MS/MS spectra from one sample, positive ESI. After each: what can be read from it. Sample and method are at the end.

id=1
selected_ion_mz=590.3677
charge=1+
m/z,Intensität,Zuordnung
84.081,123,C5H10N+
85.029,179,C4H5O2+
91.039,157,C3H7O3+
97.028,135,C5H5O2+
107.086,104,C8H11+
109.101,105,C8H13+
121.101,109,C9H13+
133.101,116,C10H13+
140.107,999,C8H14NO+
145.101,102,C11H13+
147.117,188,C11H15+
157.101,391,C12H13+
159.117,150,C12H15+
161.133,107,C12H17+
253.195,581,C19H25+
271.206,239,C19H27O+
433.259,144,C25H37O6+
572.356,419,C33H50NO7+ (loss of H2O)
Ion C33H52NO8+, likely [M+H]+ of C33H51NO8; structure open. Confidence 0.98. Retention 507 s.

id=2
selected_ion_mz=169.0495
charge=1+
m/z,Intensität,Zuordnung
81.034,87,C5H5O+ (loss of C3H4O3)
83.049,11,
98.036,28,
109.028,276,C6H5O2+ (loss of C2H4O2)
109.065,16,
111.008,134,C5H3O3+ (loss of C3H6O)
111.044,29,
123.081,10,
126.031,292,C6H6O3+•
141.055,999,C7H9O3+ (loss of CO)
154.026,29,
169.050,328,C8H9O4+ (precursor)
Ion C8H9O4+, likely [M+H]+ of C8H8O4; structure open. Confidence 0.84. Retention 506 s.
Possible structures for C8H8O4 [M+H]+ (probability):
  0.30 2,6-Dimethoxyquinone, COC1=CC(=O)C=C(OC)C1=O
  0.17 2,5-Dimethoxy-1,4-benzoquinone, COC1=CC(=O)C(OC)=CC1=O
  0.09 4,5-dimethoxycyclohexa-3,5-diene-1,2-dione, COC1=CC(=O)C(=O)C=C1OC
  0.05 3,5-dimethoxycyclohexa-3,5-diene-1,2-dione, COC1=CC(=O)C(=O)C(OC)=C1
  0.39 something else

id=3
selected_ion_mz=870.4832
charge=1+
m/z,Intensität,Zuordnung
70.065,125,C4H8N+
73.029,295,C3H5O2+
81.070,69,C6H9+
85.028,215,C4H5O2+
97.028,186,C5H5O2+
107.085,69,C8H11+
109.101,81,C8H13+
114.091,92,C6H12NO+
115.039,89,C5H7O3+
124.112,117,C8H14N+
126.128,146,C8H16N+
133.101,86,C10H13+
145.101,74,C11H13+
147.117,121,C11H15+
157.101,194,C12H13+
159.117,95,C12H15+
253.195,205,C19H25+
870.485,999,C44H72NO16+ (precursor)
Ion C44H72NO16+, likely [M+H]+ of C44H71NO16; structure open. Confidence 0.99. Retention 511 s.
Possible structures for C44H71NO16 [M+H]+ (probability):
  0.09 CC1CCC2(NC1)OC1CC3C4CC=C5CC(OC6OC(COC7OC(COC8OCC(O)C(O)C8O)C(O)C(O)C7O)C(O)C(O)C6O)CCC5(C)C4CCC3(C)C1C2C
  0.07 CC1CCC2(NC1)OC1CC3C4CC=C5CC(OC6OC(CO)C(OC7OC(CO)C(O)C(OC8OCC(O)C(O)C8O)C7O)C(O)C6O)CCC5(C)C4CCC3(C)C1C2C (in silico)
  0.84 something else

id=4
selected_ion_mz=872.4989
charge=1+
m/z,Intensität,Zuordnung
70.065,122,C4H8N+
73.029,296,C3H5O2+
85.028,249,C4H5O2+
97.028,201,C5H5O2+
105.070,92,C8H9+
114.091,91,C6H12NO+
115.039,103,C5H7O3+
124.112,102,C8H14N+
126.128,150,C8H16N+
127.039,67,C6H7O3+
145.101,77,C11H13+
147.117,111,C11H15+
159.117,89,C12H15+
161.133,265,C12H17+
173.133,57,C13H17+
255.210,197,C19H27+
854.490,75,C44H72NO15+ (loss of H2O)
872.500,999,C44H74NO16+ (precursor)
Ion C44H74NO16+, likely [M+H]+ of C44H73NO16; structure open. Confidence 0.99. Retention 513 s.
Possible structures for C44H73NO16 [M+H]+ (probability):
  0.09 CC1CCC2(NC1)OC1CC3C4CCC5CC(OC6OC(CO)C(OC7OC(CO)C(O)C(OC8OCC(O)C(O)C8O)C7O)C(O)C6O)CCC5(C)C4CCC3(C)C1C2C
  0.05 CC1CCC2(NC1)OC1CC3C4CCC5CC(OC6OC(CO)C(OC7OC(CO)C(O)C(O)C7OC7OCC(O)C(O)C7O)C(O)C6O)CCC5(C)C4CCC3(C)C1C2C
  0.03 CC1CCC2(NC1)OC1CC3C4CCC5CC(OC6OC(CO)C(O)C(OC7OCC(O)C(O)C7O)C6OC6OC(CO)C(O)C(O)C6O)CCC5(C)C4CCC3(C)C1C2C (in silico)
  0.83 something else

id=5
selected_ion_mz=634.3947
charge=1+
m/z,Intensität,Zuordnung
84.081,145,C5H10N+
85.028,119,C4H5O2+
91.039,116,C3H7O3+
97.028,86,C5H5O2+
107.085,99,C8H11+
121.101,127,C9H13+
131.085,231,C10H11+
133.101,95,C10H13+
145.101,109,C11H13+
147.117,135,C11H15+
149.096,190,C10H13O+
157.101,274,C12H13+
159.117,112,C12H15+
253.195,419,C19H25+
271.205,114,C19H27O+
545.347,162,C32H49O7+ (loss of C3H7NO2)
574.374,999,C33H52NO7+ (loss of C2H4O2)
634.395,474,C35H56NO9+ (precursor)
Composition C35H56NO9+; not identified further. Confidence 0.99. Retention 510 s.

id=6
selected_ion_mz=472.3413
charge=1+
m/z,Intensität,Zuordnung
84.081,108,C5H10N+
107.085,71,C8H11+
121.101,118,C9H13+
131.086,133,C10H11+
133.101,66,C10H13+
145.101,79,C11H13+
147.117,93,C11H15+
149.096,146,C10H13O+
157.101,173,C12H13+
159.117,103,C12H15+
163.112,62,C11H15O+
253.195,340,C19H25+
271.205,413,C19H27O+
383.295,213,C26H39O2+ (loss of C3H7NO2)
394.310,81,C27H40NO+ (loss of C2H6O3)
412.321,999,C27H42NO2+ (loss of C2H4O2)
454.332,60,C29H44NO3+ (loss of H2O)
472.342,471,C29H46NO4+ (precursor)
Composition C29H46NO4+; not identified further. Confidence 1.00. Retention 510 s.

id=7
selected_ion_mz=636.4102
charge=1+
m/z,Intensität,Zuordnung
84.081,130,C5H10N+
85.028,88,C4H5O2+
91.039,98,C3H7O3+
105.070,83,C8H9+
107.085,91,C8H11+
121.101,80,C9H13+
131.086,181,C10H11+
145.101,110,C11H13+
147.117,148,C11H15+
149.096,157,C10H13O+
159.117,101,C12H15+
161.132,340,C12H17+
163.112,83,C11H15O+
255.211,537,C19H27+
435.274,132,C25H39O6+
547.363,128,C32H51O7+ (loss of C3H7NO2)
576.390,999,C33H54NO7+ (loss of C2H4O2)
636.411,469,C35H58NO9+ (precursor)
Composition C35H58NO9+; not identified further. Confidence 0.98. Retention 512 s.

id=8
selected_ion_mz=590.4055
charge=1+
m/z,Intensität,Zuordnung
84.081,50,C5H10N+
85.029,79,C4H5O2+
91.039,81,C3H7O3+
97.028,69,C5H5O2+
133.101,53,C10H13+
138.128,68,C9H16N+
140.107,350,C8H14NO+
145.101,56,C11H13+
147.117,106,C11H15+
157.101,131,C12H13+
159.117,74,C12H15+
161.133,122,C12H17+
253.195,205,C19H25+
255.211,57,C19H27+
271.205,96,C19H27O+
433.259,59,C25H37O6+
572.362,136,
590.406,999,C34H56NO7+ (precursor)
Ion C34H56NO7+, likely [M+H]+ of C34H55NO7; structure open. Confidence 0.91. Retention 506 s.

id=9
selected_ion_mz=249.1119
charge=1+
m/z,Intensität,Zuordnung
128.062,59,C10H8+•
129.070,152,C10H9+
131.086,195,C10H11+
141.070,68,C11H9+
144.057,63,C10H8O+•
145.065,54,C10H9O+
157.065,75,C11H9O+ (loss of C3H8O3)
159.081,331,C11H11O+ (loss of C3H6O3)
161.096,82,C11H13O+ (loss of C3H4O3)
170.072,57,C12H10O+•
171.080,78,C12H11O+ (loss of C2H6O3)
187.075,211,C12H11O2+ (loss of C2H6O2)
189.091,110,C12H13O2+ (loss of C2H4O2)
203.070,58,C12H11O3+ (loss of C2H6O)
204.078,140,C12H12O3+•
221.117,44,C13H17O3+ (loss of CO)
231.102,80,C14H15O3+ (loss of H2O)
249.112,999,C14H17O4+ (precursor)
Composition C14H17O4+; not identified further. Confidence 1.00. Retention 506 s.

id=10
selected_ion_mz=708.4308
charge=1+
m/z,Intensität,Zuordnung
70.065,68,C4H8N+
73.029,154,C3H5O2+
85.029,60,C4H5O2+
97.028,66,C5H5O2+
107.086,35,C8H11+
109.101,34,C8H13+
114.091,48,C6H12NO+
115.039,43,C5H7O3+
124.112,61,C8H14N+
126.128,88,C8H16N+
133.101,45,C10H13+
145.101,39,C11H13+
147.117,59,C11H15+
157.101,107,C12H13+
159.117,40,C12H15+
253.195,100,C19H25+
690.421,78,C38H60NO10+ (loss of H2O)
708.432,999,C38H62NO11+ (precursor)
Ion C38H62NO11+, likely [M+H]+ of C38H61NO11; structure open. Class: Steroids and steroid derivatives. Confidence 0.97. Retention 511 s.

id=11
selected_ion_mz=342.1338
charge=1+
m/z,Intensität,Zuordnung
81.070,11,
84.081,29,
89.039,28,
100.112,45,
117.033,113,C8H5O+
137.060,12,
145.028,500,C9H5O2+
149.060,38,
160.052,14,
175.075,67,C11H11O2+
177.055,999,C10H9O3+
218.081,55,C12H12NO3+
324.250,12,
342.135,24,C19H20NO5+ (precursor)
Composition C19H20NO5+; not identified further. Confidence 1.00. Retention 509 s.

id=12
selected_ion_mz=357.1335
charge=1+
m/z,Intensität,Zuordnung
91.054,122,C7H7+
97.028,101,C5H5O2+
119.049,125,C8H7O+
137.060,999,C8H9O2+
147.044,166,C9H7O2+
161.060,106,C10H9O2+
162.068,203,C10H10O2+•
175.075,202,C11H11O2+
177.055,113,C10H9O3+
203.070,333,C12H11O3+
215.071,111,C13H11O3+
219.018,75,
249.091,85,C17H13O2+
277.085,169,C18H13O3+ (loss of C2H8O3)
294.088,88,
307.096,106,C19H15O4+ (loss of CH6O2)
309.111,135,C19H17O4+ (loss of CH4O2)
327.123,105,C19H19O5+ (loss of CH2O)
Composition C20H21O6+; not identified further. Confidence 1.00. Retention 507 s.
Possible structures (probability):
  0.18 Balanophonin, COc1cc(C2Oc3c(OC)cc(C=CC=O)cc3C2CO)ccc1O as [M+H]+
  0.10 Erythro-Guaiacylglycerol-beta-coniferyl aldehyde ether, COc1cc(C(O)C(CO)Oc2ccc(C=CC=O)cc2OC)ccc1O as [M+H-H2O]+
  0.03 COc1cc(C2Oc3cc(C=CCO)cc(OC)c3OC2CO)ccc1O as [M+H-H2O]+
  0.03 COc1cc(C(Oc2ccc(C=CC=O)cc2OC)C(O)CO)ccc1O as [M+H-H2O]+
  0.66 something else

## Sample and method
Species: Solanum lycopersicum
MS platform: Q Exactive
This injection: method: Scherzo column, positive ESI, Q Exactive; material: Roots; extract: methanol-water (1:1)
Study: Tomato Endophyte Positive Mode
